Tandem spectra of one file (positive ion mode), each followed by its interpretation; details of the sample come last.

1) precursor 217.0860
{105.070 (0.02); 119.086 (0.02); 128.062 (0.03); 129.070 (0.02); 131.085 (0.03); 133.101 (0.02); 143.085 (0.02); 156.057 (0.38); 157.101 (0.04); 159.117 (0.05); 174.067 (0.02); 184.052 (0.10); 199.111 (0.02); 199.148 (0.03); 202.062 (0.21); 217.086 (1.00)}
Ion formula C13H13O3+; adduct and structure open. Estimated probability 1.00. Retention 3.9 min.
Annotated peaks: 217.086 = C13H13O3+ precursor; 202.062 = C12H10O3+•; 184.052 = C12H8O2+•; 156.057 = C11H8O+•; 143.085 = C11H11+ (loss of C2H2O3); 133.101 = C10H13+ (loss of C3O3); 131.085 = C10H11+ (loss of C3H2O3); 129.070 = C10H9+ (loss of C3H4O3); 119.086 = C9H11+ (loss of C4H2O3); 105.070 = C8H9+

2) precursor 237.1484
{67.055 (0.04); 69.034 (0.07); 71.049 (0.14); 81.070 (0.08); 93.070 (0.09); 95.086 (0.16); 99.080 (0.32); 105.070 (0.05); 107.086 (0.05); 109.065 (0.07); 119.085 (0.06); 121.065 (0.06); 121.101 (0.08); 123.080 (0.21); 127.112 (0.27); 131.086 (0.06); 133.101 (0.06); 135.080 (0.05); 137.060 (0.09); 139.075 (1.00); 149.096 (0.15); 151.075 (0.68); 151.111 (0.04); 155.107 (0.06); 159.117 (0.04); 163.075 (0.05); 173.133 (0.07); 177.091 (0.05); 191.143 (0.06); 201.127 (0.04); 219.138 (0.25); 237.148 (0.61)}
Ion formula C14H21O3+; adduct and structure open. Estimated probability 1.00. Retention 3.7 min.
Annotated peaks: 237.148 = C14H21O3+ precursor; 219.138 = C14H19O2+ (loss of H2O); 201.127 = C14H17O+ (loss of 2 H2O); 191.143 = C13H19O+ (loss of CH2O2); 177.091 = C11H13O2+ (loss of C3H8O); 173.133 = C13H17+ (loss of CH2O2 + H2O); 163.075 = C10H11O2+ (loss of C4H10O); 159.117 = C12H15+ (loss of C2H6O3); 155.107 = C9H15O2+ (loss of C5H6O); 151.111 = C10H15O+ (loss of C4H6O2); 151.075 = C9H11O2+ (loss of C5H10O); 149.096 = C10H13O+ (loss of C4H8O2); 139.075 = C8H11O2+ (loss of C6H10O); 137.060 = C8H9O2+; 135.080 = C9H11O+; 133.101 = C10H13+; 131.086 = C10H11+; 127.112 = C8H15O+; 123.080 = C8H11O+; 121.101 = C9H13+; 121.065 = C8H9O+; 119.085 = C9H11+; 109.065 = C7H9O+; 107.086 = C8H11+; 105.070 = C8H9+; 99.080 = C6H11O+; 95.086 = C7H11+; 93.070 = C7H9+; 81.070 = C6H9+; 71.049 = C4H7O+; 69.034 = C4H5O+; 67.055 = C5H7+

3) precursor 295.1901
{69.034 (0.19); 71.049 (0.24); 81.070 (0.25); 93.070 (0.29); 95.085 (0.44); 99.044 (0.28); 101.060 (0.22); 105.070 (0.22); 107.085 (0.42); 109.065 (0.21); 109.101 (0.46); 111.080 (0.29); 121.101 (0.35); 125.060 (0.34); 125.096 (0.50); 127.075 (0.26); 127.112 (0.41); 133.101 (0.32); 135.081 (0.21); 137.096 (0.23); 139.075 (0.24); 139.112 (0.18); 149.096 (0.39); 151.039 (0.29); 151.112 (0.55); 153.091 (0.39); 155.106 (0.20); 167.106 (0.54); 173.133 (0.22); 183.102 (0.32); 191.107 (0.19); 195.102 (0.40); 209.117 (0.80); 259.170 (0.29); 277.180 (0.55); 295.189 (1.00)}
Ion formula C17H27O4+; adduct and structure open. Estimated probability 0.99. Retention 3.7 min.
Annotated peaks: 295.189 = C17H27O4+ precursor; 277.180 = C17H25O3+ (loss of H2O); 259.170 = C17H23O2+ (loss of 2 H2O); 209.117 = C12H17O3+ (loss of C5H10O); 195.102 = C11H15O3+; 191.107 = C12H15O2+; 183.102 = C10H15O3+; 173.133 = C13H17+; 167.106 = C10H15O2+; 155.106 = C9H15O2+; 153.091 = C9H13O2+; 151.112 = C10H15O+; 151.039 = C8H7O3+; 149.096 = C10H13O+; 139.112 = C9H15O+; 139.075 = C8H11O2+; 137.096 = C9H13O+; 135.081 = C9H11O+; 133.101 = C10H13+; 127.112 = C8H15O+; 127.075 = C7H11O2+; 125.096 = C8H13O+; 125.060 = C7H9O2+; 121.101 = C9H13+; 111.080 = C7H11O+; 109.101 = C8H13+; 109.065 = C7H9O+; 107.085 = C8H11+; 105.070 = C8H9+; 101.060 = C5H9O2+; 99.044 = C5H7O2+; 95.085 = C7H11+; 93.070 = C7H9+; 81.070 = C6H9+; 71.049 = C4H7O+; 69.034 = C4H5O+

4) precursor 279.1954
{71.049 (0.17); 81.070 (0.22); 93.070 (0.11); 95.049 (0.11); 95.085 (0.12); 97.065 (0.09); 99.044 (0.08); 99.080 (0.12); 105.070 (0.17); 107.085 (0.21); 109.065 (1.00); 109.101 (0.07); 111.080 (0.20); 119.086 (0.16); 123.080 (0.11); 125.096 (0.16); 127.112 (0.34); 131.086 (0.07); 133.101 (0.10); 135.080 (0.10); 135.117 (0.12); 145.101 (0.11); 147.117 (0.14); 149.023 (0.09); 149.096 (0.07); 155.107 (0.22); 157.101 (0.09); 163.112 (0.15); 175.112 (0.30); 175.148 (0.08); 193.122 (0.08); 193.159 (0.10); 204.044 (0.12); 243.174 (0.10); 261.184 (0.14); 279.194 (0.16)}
Ion formula C17H27O3+; adduct and structure open. Estimated probability 0.99. Retention 3.8 min.
Annotated peaks: 279.194 = C17H27O3+ precursor; 261.184 = C17H25O2+ (loss of H2O); 243.174 = C17H23O+ (loss of 2 H2O); 193.159 = C13H21O+ (loss of C4H6O2); 193.122 = C12H17O2+ (loss of C5H10O); 175.148 = C13H19+; 175.112 = C12H15O+; 163.112 = C11H15O+; 155.107 = C9H15O2+; 149.096 = C10H13O+; 147.117 = C11H15+; 145.101 = C11H13+; 135.117 = C10H15+; 135.080 = C9H11O+; 133.101 = C10H13+; 131.086 = C10H11+; 127.112 = C8H15O+; 125.096 = C8H13O+; 123.080 = C8H11O+; 119.086 = C9H11+; 111.080 = C7H11O+; 109.101 = C8H13+; 109.065 = C7H9O+; 107.085 = C8H11+; 105.070 = C8H9+; 99.080 = C6H11O+; 99.044 = C5H7O2+; 97.065 = C6H9O+; 95.085 = C7H11+; 95.049 = C6H7O+; 93.070 = C7H9+; 81.070 = C6H9+; 71.049 = C4H7O+

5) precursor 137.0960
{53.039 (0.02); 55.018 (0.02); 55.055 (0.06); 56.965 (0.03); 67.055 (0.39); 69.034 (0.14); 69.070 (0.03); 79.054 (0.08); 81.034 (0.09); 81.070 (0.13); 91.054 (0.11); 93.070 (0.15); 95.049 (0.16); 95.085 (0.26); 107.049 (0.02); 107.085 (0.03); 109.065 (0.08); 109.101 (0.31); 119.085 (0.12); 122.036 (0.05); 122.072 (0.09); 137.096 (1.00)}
Ion formula C9H13O+; adduct and structure open. Estimated probability 1.00. Retention 3.8 min.
Annotated peaks: 137.096 = C9H13O+ precursor; 122.072 = C8H10O+•; 119.085 = C9H11+ (loss of H2O); 109.101 = C8H13+ (loss of CO); 109.065 = C7H9O+ (loss of C2H4); 107.085 = C8H11+ (loss of CH2O); 107.049 = C7H7O+ (loss of C2H6); 95.085 = C7H11+ (loss of C2H2O); 95.049 = C6H7O+ (loss of C3H6); 93.070 = C7H9+ (loss of C2H4O); 91.054 = C7H7+ (loss of C2H6O); 81.070 = C6H9+ (loss of C3H4O); 81.034 = C5H5O+ (loss of C4H8); 79.054 = C6H7+ (loss of C3H6O); 69.070 = C5H9+ (loss of C4H4O); 69.034 = C4H5O+ (loss of C5H8); 67.055 = C5H7+ (loss of C4H6O); 55.055 = C4H7+ (loss of C5H6O); 55.018 = C3H3O+ (loss of C6H10); 53.039 = C4H5+ (loss of C5H8O)

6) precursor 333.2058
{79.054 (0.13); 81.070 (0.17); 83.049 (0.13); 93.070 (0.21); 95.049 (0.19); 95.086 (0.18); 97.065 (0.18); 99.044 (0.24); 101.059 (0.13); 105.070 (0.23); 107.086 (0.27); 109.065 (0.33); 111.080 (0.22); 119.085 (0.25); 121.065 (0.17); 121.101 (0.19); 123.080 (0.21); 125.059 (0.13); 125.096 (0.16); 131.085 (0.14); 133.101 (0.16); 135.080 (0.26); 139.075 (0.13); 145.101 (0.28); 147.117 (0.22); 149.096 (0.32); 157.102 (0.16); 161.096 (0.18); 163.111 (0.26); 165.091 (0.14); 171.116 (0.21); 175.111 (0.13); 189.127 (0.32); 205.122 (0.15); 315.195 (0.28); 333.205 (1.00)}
Ion formula C20H29O4+; adduct and structure open. Estimated probability 0.99. Retention 3.8 min.
Annotated peaks: 333.205 = C20H29O4+ precursor; 315.195 = C20H27O3+ (loss of H2O); 205.122 = C13H17O2+; 189.127 = C13H17O+; 175.111 = C12H15O+; 171.116 = C13H15+; 165.091 = C10H13O2+; 163.111 = C11H15O+; 161.096 = C11H13O+; 157.102 = C12H13+; 149.096 = C10H13O+; 147.117 = C11H15+; 145.101 = C11H13+; 139.075 = C8H11O2+; 135.080 = C9H11O+; 133.101 = C10H13+; 131.085 = C10H11+; 125.096 = C8H13O+; 125.059 = C7H9O2+; 123.080 = C8H11O+; 121.101 = C9H13+; 121.065 = C8H9O+; 119.085 = C9H11+; 111.080 = C7H11O+; 109.065 = C7H9O+; 107.086 = C8H11+; 105.070 = C8H9+; 101.059 = C5H9O2+; 99.044 = C5H7O2+; 97.065 = C6H9O+; 95.086 = C7H11+; 95.049 = C6H7O+; 93.070 = C7H9+; 83.049 = C5H7O+; 81.070 = C6H9+; 79.054 = C6H7+

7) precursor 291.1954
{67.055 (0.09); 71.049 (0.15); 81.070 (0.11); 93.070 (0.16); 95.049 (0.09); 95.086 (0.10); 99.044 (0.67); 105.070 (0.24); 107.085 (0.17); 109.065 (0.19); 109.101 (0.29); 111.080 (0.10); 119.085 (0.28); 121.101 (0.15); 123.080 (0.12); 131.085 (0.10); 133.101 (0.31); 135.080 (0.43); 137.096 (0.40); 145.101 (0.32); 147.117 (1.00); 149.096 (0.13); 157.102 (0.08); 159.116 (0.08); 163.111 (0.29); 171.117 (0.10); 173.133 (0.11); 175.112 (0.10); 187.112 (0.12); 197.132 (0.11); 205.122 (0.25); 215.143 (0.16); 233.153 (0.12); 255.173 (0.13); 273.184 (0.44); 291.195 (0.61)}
Ion C18H27O3+, likely [M+H]+ of C18H26O3; structure open. Estimated probability 0.80. Retention 3.7 min.
Annotated peaks: 291.195 = C18H27O3+ precursor; 273.184 = C18H25O2+ (loss of H2O); 233.153 = C15H21O2+ (loss of C3H6O); 215.143 = C15H19O+ (loss of C3H8O2); 205.122 = C13H17O2+ (loss of C5H10O); 197.132 = C15H17+ (loss of C3H10O3); 187.112 = C13H15O+; 175.112 = C12H15O+; 173.133 = C13H17+; 171.117 = C13H15+; 163.111 = C11H15O+; 159.116 = C12H15+; 157.102 = C12H13+; 149.096 = C10H13O+; 147.117 = C11H15+; 145.101 = C11H13+; 137.096 = C9H13O+; 135.080 = C9H11O+; 133.101 = C10H13+; 131.085 = C10H11+; 123.080 = C8H11O+; 121.101 = C9H13+; 119.085 = C9H11+; 111.080 = C7H11O+; 109.101 = C8H13+; 109.065 = C7H9O+; 107.085 = C8H11+; 105.070 = C8H9+; 99.044 = C5H7O2+; 95.086 = C7H11+; 95.049 = C6H7O+; 93.070 = C7H9+; 81.070 = C6H9+; 71.049 = C4H7O+; 67.055 = C5H7+

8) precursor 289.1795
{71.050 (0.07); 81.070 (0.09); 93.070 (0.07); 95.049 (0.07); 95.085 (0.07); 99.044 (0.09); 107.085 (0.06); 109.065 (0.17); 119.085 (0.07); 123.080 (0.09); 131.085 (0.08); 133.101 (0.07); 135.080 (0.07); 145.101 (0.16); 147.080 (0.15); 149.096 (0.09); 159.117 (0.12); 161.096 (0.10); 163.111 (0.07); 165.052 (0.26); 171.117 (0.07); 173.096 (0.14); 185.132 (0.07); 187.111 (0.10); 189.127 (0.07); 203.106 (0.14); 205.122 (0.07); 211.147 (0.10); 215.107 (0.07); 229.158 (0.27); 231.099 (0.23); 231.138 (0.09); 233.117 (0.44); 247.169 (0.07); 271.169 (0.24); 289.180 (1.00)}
Ion formula C18H25O3+; adduct and structure open. Estimated probability 0.99. Retention 3.6 min.
Annotated peaks: 289.180 = C18H25O3+ precursor; 271.169 = C18H23O2+ (loss of H2O); 247.169 = C16H23O2+ (loss of C2H2O); 233.117 = C14H17O3+ (loss of C4H8); 231.138 = C15H19O2+ (loss of C3H6O); 229.158 = C16H21O+ (loss of C2H4O2); 215.107 = C14H15O2+ (loss of C4H10O); 211.147 = C16H19+ (loss of C2H6O3); 205.122 = C13H17O2+ (loss of C5H8O); 203.106 = C13H15O2+ (loss of C5H10O); 189.127 = C13H17O+; 187.111 = C13H15O+; 185.132 = C14H17+; 173.096 = C12H13O+; 171.117 = C13H15+; 163.111 = C11H15O+; 161.096 = C11H13O+; 159.117 = C12H15+; 149.096 = C10H13O+; 147.080 = C10H11O+; 145.101 = C11H13+; 135.080 = C9H11O+; 133.101 = C10H13+; 131.085 = C10H11+; 123.080 = C8H11O+; 119.085 = C9H11+; 109.065 = C7H9O+; 107.085 = C8H11+; 99.044 = C5H7O2+; 95.085 = C7H11+; 95.049 = C6H7O+; 93.070 = C7H9+; 81.070 = C6H9+; 71.050 = C4H7O+

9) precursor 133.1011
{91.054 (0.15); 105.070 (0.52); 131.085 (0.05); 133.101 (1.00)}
Ion formula C10H13+; adduct and structure open. Estimated probability 1.00. Retention 3.8 min.
Annotated peaks: 133.101 = C10H13+ precursor; 105.070 = C8H9+ (loss of C2H4); 91.054 = C7H7+ (loss of C3H6)

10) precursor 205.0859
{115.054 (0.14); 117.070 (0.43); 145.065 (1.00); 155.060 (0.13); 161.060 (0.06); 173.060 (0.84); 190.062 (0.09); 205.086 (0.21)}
Ion formula C12H13O3+; adduct and structure open. Estimated probability 1.00. Retention 3.9 min.
Annotated peaks: 205.086 = C12H13O3+ precursor; 173.060 = C11H9O2+ (loss of CH4O); 161.060 = C10H9O2+ (loss of C2H4O); 145.065 = C10H9O+ (loss of C2H4O2); 117.070 = C9H9+ (loss of C3H4O3); 115.054 = C9H7+ (loss of C3H6O3)

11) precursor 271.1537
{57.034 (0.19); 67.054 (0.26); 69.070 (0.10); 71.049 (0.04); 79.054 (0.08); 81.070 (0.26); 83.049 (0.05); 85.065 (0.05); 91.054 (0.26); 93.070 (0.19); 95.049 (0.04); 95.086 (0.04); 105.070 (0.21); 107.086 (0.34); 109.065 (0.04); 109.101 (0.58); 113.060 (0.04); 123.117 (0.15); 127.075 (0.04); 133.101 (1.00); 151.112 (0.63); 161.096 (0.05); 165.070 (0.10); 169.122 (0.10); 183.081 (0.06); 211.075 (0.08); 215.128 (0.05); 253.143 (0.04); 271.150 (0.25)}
Ion formula C14H23O5+; adduct and structure open. Estimated probability 0.99. Retention 3.8 min.
Annotated peaks: 253.143 = C14H21O4+ (loss of H2O); 215.128 = C11H19O4+ (loss of C3H4O); 183.081 = C13H11O+ (loss of CH12O4); 169.122 = C10H17O2+; 161.096 = C11H13O+; 151.112 = C10H15O+; 133.101 = C10H13+; 127.075 = C7H11O2+; 123.117 = C9H15+; 113.060 = C6H9O2+; 109.101 = C8H13+; 109.065 = C7H9O+; 107.086 = C8H11+; 105.070 = C8H9+; 95.086 = C7H11+; 95.049 = C6H7O+; 93.070 = C7H9+; 91.054 = C7H7+; 85.065 = C5H9O+; 83.049 = C5H7O+; 81.070 = C6H9+; 79.054 = C6H7+; 71.049 = C4H7O+; 69.070 = C5H9+; 67.054 = C5H7+; 57.034 = C3H5O+

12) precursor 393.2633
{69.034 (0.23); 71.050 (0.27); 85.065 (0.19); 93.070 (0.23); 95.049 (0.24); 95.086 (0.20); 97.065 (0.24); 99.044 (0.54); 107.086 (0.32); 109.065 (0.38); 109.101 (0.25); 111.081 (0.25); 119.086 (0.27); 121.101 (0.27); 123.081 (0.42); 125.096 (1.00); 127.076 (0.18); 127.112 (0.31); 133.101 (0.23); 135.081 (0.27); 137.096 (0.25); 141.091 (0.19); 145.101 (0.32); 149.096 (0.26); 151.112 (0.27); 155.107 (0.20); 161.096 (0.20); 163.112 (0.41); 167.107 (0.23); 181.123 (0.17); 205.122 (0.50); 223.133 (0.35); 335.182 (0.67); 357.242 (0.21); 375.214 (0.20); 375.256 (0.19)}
Ion formula C23H37O5+; adduct and structure open. Another ion of the same compound would help confirm this. Estimated probability 0.98. Retention 3.8 min.
Annotated peaks: 357.242 = C23H33O3+ (loss of 2 H2O); 223.133 = C13H19O3+; 205.122 = C13H17O2+; 181.123 = C11H17O2+; 167.107 = C10H15O2+; 163.112 = C11H15O+; 161.096 = C11H13O+; 155.107 = C9H15O2+; 151.112 = C10H15O+; 149.096 = C10H13O+; 145.101 = C11H13+; 141.091 = C8H13O2+; 137.096 = C9H13O+; 135.081 = C9H11O+; 133.101 = C10H13+; 127.112 = C8H15O+; 127.076 = C7H11O2+; 125.096 = C8H13O+; 123.081 = C8H11O+; 121.101 = C9H13+; 119.086 = C9H11+; 111.081 = C7H11O+; 109.101 = C8H13+; 109.065 = C7H9O+; 107.086 = C8H11+; 99.044 = C5H7O2+; 97.065 = C6H9O+; 95.086 = C7H11+; 95.049 = C6H7O+; 93.070 = C7H9+; 85.065 = C5H9O+; 71.050 = C4H7O+; 69.034 = C4H5O+

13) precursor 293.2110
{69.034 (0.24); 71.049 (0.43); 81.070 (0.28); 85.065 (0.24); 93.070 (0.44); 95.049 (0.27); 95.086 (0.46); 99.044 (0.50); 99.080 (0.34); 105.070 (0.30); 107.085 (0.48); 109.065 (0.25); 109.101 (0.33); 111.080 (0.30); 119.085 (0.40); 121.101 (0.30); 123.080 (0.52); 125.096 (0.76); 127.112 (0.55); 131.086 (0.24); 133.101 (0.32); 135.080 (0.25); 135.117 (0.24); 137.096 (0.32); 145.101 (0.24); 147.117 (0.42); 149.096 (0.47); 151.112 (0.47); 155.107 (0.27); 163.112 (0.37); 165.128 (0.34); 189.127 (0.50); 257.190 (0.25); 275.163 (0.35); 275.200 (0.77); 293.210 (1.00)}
Ion formula C18H29O3+; adduct and structure open. Estimated probability 1.00. Retention 3.7 min.
Annotated peaks: 293.210 = C18H29O3+ precursor; 275.200 = C18H27O2+ (loss of H2O); 257.190 = C18H25O+ (loss of 2 H2O); 189.127 = C13H17O+; 165.128 = C11H17O+; 163.112 = C11H15O+; 155.107 = C9H15O2+; 151.112 = C10H15O+; 149.096 = C10H13O+; 147.117 = C11H15+; 145.101 = C11H13+; 137.096 = C9H13O+; 135.117 = C10H15+; 135.080 = C9H11O+; 133.101 = C10H13+; 131.086 = C10H11+; 127.112 = C8H15O+; 125.096 = C8H13O+; 123.080 = C8H11O+; 121.101 = C9H13+; 119.085 = C9H11+; 111.080 = C7H11O+; 109.101 = C8H13+; 109.065 = C7H9O+; 107.085 = C8H11+; 105.070 = C8H9+; 99.080 = C6H11O+; 99.044 = C5H7O2+; 95.086 = C7H11+; 95.049 = C6H7O+; 93.070 = C7H9+; 85.065 = C5H9O+; 81.070 = C6H9+; 71.049 = C4H7O+; 69.034 = C4H5O+

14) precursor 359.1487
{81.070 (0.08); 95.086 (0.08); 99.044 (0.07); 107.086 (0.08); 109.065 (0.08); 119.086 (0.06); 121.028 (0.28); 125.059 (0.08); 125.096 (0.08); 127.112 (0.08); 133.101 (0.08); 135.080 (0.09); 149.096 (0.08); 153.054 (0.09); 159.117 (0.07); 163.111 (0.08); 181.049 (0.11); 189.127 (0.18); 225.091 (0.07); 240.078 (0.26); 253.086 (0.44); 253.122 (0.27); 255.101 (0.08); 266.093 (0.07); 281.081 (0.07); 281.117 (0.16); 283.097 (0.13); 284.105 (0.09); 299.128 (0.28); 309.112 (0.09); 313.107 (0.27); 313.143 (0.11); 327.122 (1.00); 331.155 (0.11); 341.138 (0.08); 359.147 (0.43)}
Ion C20H23O6+, likely [M+H]+ of C20H22O6; structure open. Class: 2-arylbenzofuran flavonoids. Estimated probability 0.94. Retention 3.8 min.
Annotated peaks: 359.147 = C20H23O6+ precursor; 341.138 = C20H21O5+ (loss of H2O); 331.155 = C19H23O5+ (loss of CO); 327.122 = C19H19O5+ (loss of CH4O); 313.143 = C19H21O4+ (loss of CH2O2); 313.107 = C18H17O5+ (loss of C2H6O); 309.112 = C19H17O4+ (loss of CH6O2); 299.128 = C18H19O4+ (loss of C2H4O2); 281.117 = C18H17O3+ (loss of C2H6O3); 281.081 = C17H13O4+ (loss of C3H10O2); 255.101 = C16H15O3+; 253.122 = C17H17O2+; 253.086 = C16H13O3+; 240.078 = C15H12O3+•; 225.091 = C15H13O2+; 189.127 = C13H17O+; 181.049 = C9H9O4+; 163.111 = C11H15O+; 159.117 = C12H15+; 153.054 = C8H9O3+; 149.096 = C10H13O+; 135.080 = C9H11O+; 133.101 = C10H13+; 127.112 = C8H15O+; 125.096 = C8H13O+; 125.059 = C7H9O2+; 121.028 = C7H5O2+; 119.086 = C9H11+; 109.065 = C7H9O+; 107.086 = C8H11+; 99.044 = C5H7O2+; 95.086 = C7H11+; 81.070 = C6H9+
Candidates for C20H22O6 [M+H]+, with the chance of each: COc1cc(-c2cc3cc(CCCO)cc(OC)c3o2)cc(OC)c1O (0.49); none of these (0.51)

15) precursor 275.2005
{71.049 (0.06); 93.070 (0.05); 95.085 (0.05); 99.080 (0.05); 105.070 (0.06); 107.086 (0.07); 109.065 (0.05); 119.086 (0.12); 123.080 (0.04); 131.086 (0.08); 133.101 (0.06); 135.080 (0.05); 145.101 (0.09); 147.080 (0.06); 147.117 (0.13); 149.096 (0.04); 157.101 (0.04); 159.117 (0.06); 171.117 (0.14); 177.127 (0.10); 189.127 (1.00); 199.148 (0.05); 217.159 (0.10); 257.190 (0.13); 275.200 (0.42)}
Ion formula C18H27O2+; adduct and structure open. Estimated probability 1.00. Retention 3.9 min.
Annotated peaks: 275.200 = C18H27O2+ precursor; 257.190 = C18H25O+ (loss of H2O); 217.159 = C15H21O+ (loss of C3H6O); 199.148 = C15H19+ (loss of C3H8O2); 189.127 = C13H17O+ (loss of C5H10O); 177.127 = C12H17O+ (loss of C6H10O); 171.117 = C13H15+; 159.117 = C12H15+; 157.101 = C12H13+; 149.096 = C10H13O+; 147.117 = C11H15+; 147.080 = C10H11O+; 145.101 = C11H13+; 135.080 = C9H11O+; 133.101 = C10H13+; 131.086 = C10H11+; 123.080 = C8H11O+; 119.086 = C9H11+; 109.065 = C7H9O+; 107.086 = C8H11+; 105.070 = C8H9+; 99.080 = C6H11O+; 95.085 = C7H11+; 93.070 = C7H9+; 71.049 = C4H7O+

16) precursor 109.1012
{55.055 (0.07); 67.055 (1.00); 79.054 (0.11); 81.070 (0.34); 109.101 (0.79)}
Ion formula C8H13+; adduct and structure open. Estimated probability 1.00. Retention 3.8 min.
Annotated peaks: 109.101 = C8H13+ precursor; 81.070 = C6H9+ (loss of C2H4); 79.054 = C6H7+ (loss of C2H6); 67.055 = C5H7+ (loss of C3H6); 55.055 = C4H7+ (loss of C4H6)

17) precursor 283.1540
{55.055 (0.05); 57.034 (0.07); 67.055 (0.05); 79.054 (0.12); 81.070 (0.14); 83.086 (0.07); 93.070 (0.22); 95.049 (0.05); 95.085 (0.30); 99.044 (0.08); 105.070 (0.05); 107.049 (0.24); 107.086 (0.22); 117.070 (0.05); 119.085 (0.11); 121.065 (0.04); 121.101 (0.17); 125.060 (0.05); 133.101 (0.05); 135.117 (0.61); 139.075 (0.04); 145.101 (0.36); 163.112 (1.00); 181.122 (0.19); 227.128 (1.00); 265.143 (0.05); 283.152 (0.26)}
Ion formula C15H23O5+; adduct and structure open. Estimated probability 1.00. Retention 3.7 min.
Annotated peaks: 283.152 = C15H23O5+ precursor; 265.143 = C15H21O4+ (loss of H2O); 227.128 = C12H19O4+ (loss of C3H4O); 181.122 = C11H17O2+; 163.112 = C11H15O+; 145.101 = C11H13+; 139.075 = C8H11O2+; 135.117 = C10H15+; 133.101 = C10H13+; 125.060 = C7H9O2+; 121.101 = C9H13+; 121.065 = C8H9O+; 119.085 = C9H11+; 117.070 = C9H9+; 107.086 = C8H11+; 107.049 = C7H7O+; 105.070 = C8H9+; 99.044 = C5H7O2+; 95.085 = C7H11+; 95.049 = C6H7O+; 93.070 = C7H9+; 83.086 = C6H11+; 81.070 = C6H9+; 79.054 = C6H7+; 67.055 = C5H7+; 57.034 = C3H5O+; 55.055 = C4H7+

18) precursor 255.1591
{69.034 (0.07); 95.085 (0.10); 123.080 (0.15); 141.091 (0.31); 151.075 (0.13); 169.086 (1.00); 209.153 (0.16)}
Ion formula C14H23O4+; adduct and structure open. Estimated probability 1.00. Retention 3.6 min.
Annotated peaks: 209.153 = C13H21O2+ (loss of CH2O2); 169.086 = C9H13O3+ (loss of C5H10O); 151.075 = C9H11O2+; 141.091 = C8H13O2+; 123.080 = C8H11O+; 95.085 = C7H11+; 69.034 = C4H5O+

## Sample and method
Source given for the study: environmental samples
Instrument: Q Exactive
Method: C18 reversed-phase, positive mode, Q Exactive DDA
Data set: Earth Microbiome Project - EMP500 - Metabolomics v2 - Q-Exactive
